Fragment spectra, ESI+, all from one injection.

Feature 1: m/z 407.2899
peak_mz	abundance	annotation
71.0494	27
83.0605	17	C4H7N2+
84.0444	32	C4H6NO+
93.0699	11	C7H9+
101.0709	10	C4H9N2O+
129.0658	45	C5H9N2O2+
130.0499	100	C5H8NO3+
135.1167	18	C10H15+
147.0764	40	C5H11N2O3+
213.1484	14
What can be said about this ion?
C23H38N2O4, [M+H]+: FA 18:3 amide of glutamine or an isomer (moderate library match). Observed at 6.0 min.

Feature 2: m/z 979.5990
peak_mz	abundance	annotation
67.0546	90	C5H7+
79.0544	52	C6H7+
81.0702	99	C6H9+
89.0597	71	C4H9O2+
91.0544	64	C7H7+
93.0700	87	C7H9+
95.0855	100	C7H11+
109.1015	50	C8H13+
119.0857	50	C9H11+
121.1013	75
Best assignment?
Formula C48H86N2O18 ([M+H]+), rings plus double bonds: 7. No structure assigned. Observed at 8.8 min.

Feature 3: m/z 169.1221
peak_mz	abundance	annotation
55.0547	12	C4H7+
67.0546	39	C5H7+
69.0702	26	C5H9+
81.0336	20	C5H5O+
81.0700	100	C6H9+
95.0491	23	C6H7O+
99.0440	12	C5H7O2+
109.0648	10	C7H9O+
109.1011	10	C8H13+
123.1167	23	C9H15+
Annotation?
The ion is C10H17O2+. Estimated probability 1.00. Observed at 5.3 min.

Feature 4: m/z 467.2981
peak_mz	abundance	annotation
89.0598	12
95.0856	6	C7H11+
109.1012	6	C8H13+
133.0859	6
227.2007	57	C14H27O2+
228.2041	13
291.1924	6	C16H28NaO3+
347.2558	18	C20H36NaO3+
407.2779	36	C22H40NaO5+
467.2985	100	C24H44NaO7+ precursor
Which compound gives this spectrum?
Ion C24H44NaO7+, likely [M+Na]+ of C24H44O7; structure open. Estimated probability 0.96. Observed at 7.2 min.

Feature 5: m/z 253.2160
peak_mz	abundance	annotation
69.0702	100	C5H9+
81.0700	93	C6H9+
83.0857	72	C6H11+
95.0855	94	C7H11+
97.1011	80	C7H13+
109.1011	54	C8H13+
121.1011	52
133.1011	51
217.1953	95	C16H25+
235.2054	59	C16H27O+
Which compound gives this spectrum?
The ion is C16H29O2+. Estimated probability 1.00. Observed at 5.9 min.

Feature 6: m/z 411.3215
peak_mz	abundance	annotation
81.0701	5	C6H9+
83.0605	15	C4H7N2+
84.0445	30	C4H6NO+
95.0855	5	C7H11+
101.0710	10	C4H9N2O+
121.1012	4
129.0658	41	C5H9N2O2+
130.0499	100	C5H8NO3+
147.0764	34	C5H11N2O3+
265.2525	5	C18H33O+
Identity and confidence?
Ion C23H43N2O4+, likely [M+H]+ of C23H42N2O4; structure open. Likely class: Carboxylic acids and derivatives. Estimated probability 0.99. Observed at 6.8 min.

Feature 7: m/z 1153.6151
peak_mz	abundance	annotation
67.0546	85	C5H7+
79.0545	90	C6H7+
81.0700	87	C6H9+
91.0543	100	C7H7+
93.0700	87	C7H9+
95.0855	83	C7H11+
105.0701	80	C8H9+
107.0857	69	C8H11+
119.0855	83	C9H11+
131.0855	68	C10H11+
What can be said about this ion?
Formula C59H92O22 ([M+H]+), rings plus double bonds: 14. No structure assigned. Observed at 7.9 min.

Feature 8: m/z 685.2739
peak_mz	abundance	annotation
79.0544	47
81.0700	54	C6H9+
89.0597	63
163.0277	52
207.0540	82
233.0696	100
251.0798	64
277.0959	47
357.1474	77
505.3057	85	C34H40F3+
Annotation?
Formula C36H39F3N2O8 ([M+H]+), rings plus double bonds: 17. No structure assigned. Observed at 5.3 min.

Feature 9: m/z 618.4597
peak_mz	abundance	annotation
57.0704	33	C4H9+
71.0858	72	C5H11+
73.0286	22	C3H5O2+
85.1013	45	C6H13+
87.0441	56	C4H7O2+
89.0598	100
121.0648	31	C8H9O+
133.0860	58
247.2056	43	C17H27O+
291.2314	41	C19H31O2+
Which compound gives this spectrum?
Ion C33H64NO9+, likely [M+NH4]+ of C33H60O9; structure open. Estimated probability 0.94. Observed at 7.2 min.

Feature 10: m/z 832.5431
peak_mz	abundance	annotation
67.0546	51	C5H7+
81.0701	81	C6H9+
93.0699	45	C7H9+
95.0855	100	C7H11+
107.0855	45	C8H11+
109.1012	53	C8H13+
121.1013	80
133.1012	47
135.1168	52	C10H15+
395.3672	73
Which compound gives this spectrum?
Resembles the [M+NH4]+ spectrum of 26-(Hexopyranosyloxy)-1,21-dihydroxy-9,19-cyclolanost-24-en-3-yl hexopyranoside (CC(=CCCC(CO)C1CCC2(C)C3CCC4C(C)(C)C(OC5OC(CO)C(O)C(O)C5O)CC(O)C45CC35CCC12C)COC1OC(CO)C(O)C(O)C1O, m/z 816.5104); the precursor differs by +CH4. 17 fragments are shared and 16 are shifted. Formula C43H74O14, [M+NH4]+. The scaffold is a hypothesis. Observed at 8.3 min.

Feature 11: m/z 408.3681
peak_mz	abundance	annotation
89.0597	100
95.0855	5	C7H11+
107.0702	9	C4H11O3+
133.0859	50
151.0965	8	C6H15O4+
177.1121	10
195.1227	96	C8H19O5+
What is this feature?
Ion C22H50NO5+, likely [M+NH4]+ of C22H46O5; structure open. Estimated probability 0.93. Observed at 7.6 min.
Chance of each structure for C22H46O5 [M+NH4]+: 61% 2-[2-[2-(2-tetradecoxyethoxy)ethoxy]ethoxy]ethanol, CCCCCCCCCCCCCCOCCOCCOCCOCCO | 39% something else

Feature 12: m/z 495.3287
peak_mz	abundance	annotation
57.0703	7	C4H9+
81.0700	6	C6H9+
89.0597	4
93.0702	5	C7H9+
95.0854	6	C7H11+
109.1010	5	C8H13+
121.1015	5
375.2871	21	C22H40NaO3+
435.3108	35	C26H43O5+
495.3304	100	C26H48NaO7+ precursor
What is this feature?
Ion C26H48NaO7+, likely [M+Na]+ of C26H48O7; structure open. Estimated probability 0.98. Observed at 7.7 min.

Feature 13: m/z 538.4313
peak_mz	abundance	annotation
57.0704	9	C4H9+
71.0858	11	C5H11+
73.0286	5	C3H5O2+
85.1013	8	C6H13+
87.0441	10	C4H7O2+
89.0597	100
121.0648	9	C8H9O+
133.0859	65
177.1121	12
239.1489	69	C10H23O6+
What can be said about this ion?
Ion C28H60NO8+, likely [M+NH4]+ of C28H56O8; structure open. Estimated probability 0.96. Observed at 6.8 min.

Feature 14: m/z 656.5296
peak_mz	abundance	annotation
57.0704	23	C4H9+
59.0496	24	C3H7O+
71.0859	23	C5H11+
85.1012	18	C6H13+
87.0442	12	C4H7O2+
89.0598	100
117.0912	12	C6H13O2+
133.0860	54
177.1126	15
284.2653	11
Best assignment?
Ion C34H74NO10+, likely [M+NH4]+ of C34H70O10; structure open. Estimated probability 0.97. Observed at 8.3 min.
Chance of each structure for C34H70O10 [M+NH4]+: 43% CCCCCCCCCCCCCCCCOCCOCCOCCOCCOCCOCCOCCOCCOCCO | 4% CCCCCCCCCCCCCCOCC(C)OCC(C)OCCOCCOCCOCCOCCOCCOCCO | 53% something else

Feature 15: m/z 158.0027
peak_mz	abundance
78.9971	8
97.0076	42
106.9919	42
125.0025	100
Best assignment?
Unassigned. Observed at 5.4 min.

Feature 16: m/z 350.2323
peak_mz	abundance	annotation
60.0812	9	C3H10N+
85.0285	100	C4H5O2+
161.1325	44	C12H17+
291.1587	11	C17H23O4+
350.2323	50	C20H32NO4+ precursor
What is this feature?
The ion is C20H32NO4+. Estimated probability 1.00. Observed at 4.9 min.

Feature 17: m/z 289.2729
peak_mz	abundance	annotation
57.0703	56	C4H9+
71.0858	47	C5H11+
85.1012	27	C6H13+
89.0597	100
90.9766	12
107.0702	69	C4H11O3+
220.9351	4
227.2002	9	C14H27O2+
What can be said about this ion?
Ion C17H37O3+, likely [M+H]+ of C17H36O3; structure open. Estimated probability 0.98. Observed at 7.4 min.
Chance of each structure for C17H36O3 [M+H]+: 27% 2-(2-tridecoxyethoxy)ethanol, CCCCCCCCCCCCCOCCOCCO | 73% something else

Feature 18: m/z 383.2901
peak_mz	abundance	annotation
81.0701	5	C6H9+
83.0605	15	C4H7N2+
84.0445	25	C4H6NO+
95.0855	5	C7H11+
101.0710	9	C4H9N2O+
121.1012	4
129.0658	41	C5H9N2O2+
130.0499	100	C5H8NO3+
147.0764	33	C5H11N2O3+
237.2211	6	C16H29O+
What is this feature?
FA 16:1 amide of glutamine, C21H38N2O4, [M+H]+ (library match). Observed at 6.1 min.

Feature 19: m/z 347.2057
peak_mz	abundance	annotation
67.0545	21	C5H7+
79.0544	16	C6H7+
81.0700	19	C6H9+
85.0648	39	C5H9O+
93.0699	33	C7H9+
95.0855	20	C7H11+
107.0854	50	C8H11+
109.1012	24	C8H13+
121.1011	21
149.1325	100	C11H17+
What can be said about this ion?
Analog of Linarionoside B (CC1=C(CCC(C)OC2OC(CO)C(O)C(O)C2O)C(C)(C)CC(O)C1); mass difference -28.0313, -C2H4. 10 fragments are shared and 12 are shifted. So [M+H]+ of C17H30O7. The link is tentative. Observed at 4.9 min.

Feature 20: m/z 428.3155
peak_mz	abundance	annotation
67.0545	4	C5H7+
81.0700	7	C6H9+
95.0855	7	C7H11+
109.1012	4	C8H13+
120.0808	100	C8H10N+
166.0863	72	C9H12NO2+
Annotation?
C27H41NO3, seen as [M+H]+: FA 18:2 amide of phenylalanine. Observed at 7.7 min.

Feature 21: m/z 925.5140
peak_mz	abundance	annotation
67.0546	49	C5H7+
79.0544	44	C6H7+
81.0701	50	C6H9+
87.0442	52	C4H7O2+
89.0598	100	C4H9O2+
91.0542	56	C7H7+
93.0700	53	C7H9+
95.0856	56	C7H11+
105.0699	50	C8H9+
133.0861	45
What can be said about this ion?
Ion C48H77O17+; neutral C48H76O17, RDBE 11; structure open. Observed at 7.8 min.

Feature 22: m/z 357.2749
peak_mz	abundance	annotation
83.0605	14	C4H7N2+
84.0445	23	C4H6NO+
95.0855	12	C7H11+
101.0709	9	C4H9N2O+
121.1012	8
129.0658	38	C5H9N2O2+
130.0499	100	C5H8NO3+
147.0764	33	C5H11N2O3+
177.1638	8
228.2322	9	C14H30NO+
What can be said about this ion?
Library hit: Gln-C14:0; C19H36N2O4; [M+H]+; CCCCCCCCCCCCCC(=O)NC(CCC(N)=O)C(=O)O. Chain isomers are possible. Observed at 5.9 min.

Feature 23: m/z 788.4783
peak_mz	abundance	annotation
59.0496	99	C3H7O+
67.0546	46	C5H7+
81.0700	63	C6H9+
87.0441	50	C4H7O2+
89.0597	100	C4H9O2+
93.0699	44	C7H9+
95.0855	52	C7H11+
121.1011	53
133.0859	54
133.1013	49
Which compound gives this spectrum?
Level 4: C40H66O14 | [M+NH4]+. Observed at 7.7 min.

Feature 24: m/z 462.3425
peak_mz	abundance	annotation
67.0546	38	C5H7+
71.0494	73	C4H7O+
81.0700	60	C6H9+
95.0855	92	C7H11+
109.1012	100	C8H13+
121.1012	81
135.1168	73	C10H15+
191.1794	78	C14H23+
209.1900	81	C14H25O+
269.2108	49	C16H29O3+
Annotation?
Ion C24H48NO7+, likely [M+NH4]+ of C24H44O7; structure open. Estimated probability 0.99. Observed at 7.3 min.

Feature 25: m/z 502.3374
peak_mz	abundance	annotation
67.0546	34	C5H7+
81.0700	58	C6H9+
93.0698	32	C7H9+
95.0855	77	C7H11+
107.0855	35	C8H11+
109.1012	53	C8H13+
121.1011	44
135.1167	45	C10H15+
149.1325	32	C11H17+
305.2468	100	C20H33O2+
What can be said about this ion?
Ion C26H48NO8+, likely [M+NH4]+ of C26H44O8; structure open. Estimated probability 0.96. Observed at 7.3 min.

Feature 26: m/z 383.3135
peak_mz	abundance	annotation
67.0546	8	C5H7+
69.0702	16	C5H9+
81.0701	14	C6H9+
83.0857	16	C6H11+
95.0856	20	C7H11+
97.1012	18	C7H13+
109.1013	15	C8H13+
111.1168	8	C8H15+
123.1169	9	C9H15+
383.3134	100	C23H43O4+ precursor
Identity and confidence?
The ion is C23H43O4+. Estimated probability 1.00. Observed at 8.1 min.

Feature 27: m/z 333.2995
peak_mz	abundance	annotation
57.0703	18	C4H9+
58.0656	6
71.0858	13	C5H11+
85.1011	8	C6H13+
89.0597	100
91.0542	13	C7H7+
107.0703	8	C4H11O3+
133.0859	11
151.0966	45	C6H15O4+
227.2008	31
Annotation?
Ion C19H41O4+, likely [M+H]+ of C19H40O4; structure open. Likely class: Organooxygen compounds. Estimated probability 0.94. Observed at 7.3 min.
Chance of each structure for C19H40O4 [M+H]+: 51% 2-[2-(2-tridecoxyethoxy)ethoxy]ethanol, CCCCCCCCCCCCCOCCOCCOCCO | 49% something else

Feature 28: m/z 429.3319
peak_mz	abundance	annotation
83.0605	13	C4H7N2+
84.0445	20	C4H6NO+
95.0855	7	C7H11+
101.0710	9	C4H9N2O+
129.0658	48	C5H9N2O2+
130.0499	100	C5H8NO3+
147.0764	37	C5H11N2O3+
151.0755	6	C9H11O2+
265.2524	6	C18H33O+
411.3217	7	C23H43N2O4+
Identity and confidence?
Ion C23H45N2O5+, likely [M+H]+ of C23H44N2O5; structure open. Estimated probability 0.99. Observed at 5.7 min.

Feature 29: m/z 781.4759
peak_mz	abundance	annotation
67.0546	53	C5H7+
79.0545	37	C6H7+
81.0700	56	C6H9+
87.0442	46	C4H7O2+
89.0598	100	C4H9O2+
91.0543	38	C7H7+
93.0700	40	C7H9+
95.0856	59	C7H11+
121.1012	35
133.0860	40
What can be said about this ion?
Level 4: C42H69O13+. Observed at 8.2 min.

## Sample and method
Organism: Homo sapiens
Instrument: Q Exactive
Study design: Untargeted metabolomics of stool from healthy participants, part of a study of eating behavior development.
Material: stool
Method: C18 RP-UHPLC, Q Exactive, positive mode
Clinical group: healthy
Extract: ethanol-water (9:1)
Project: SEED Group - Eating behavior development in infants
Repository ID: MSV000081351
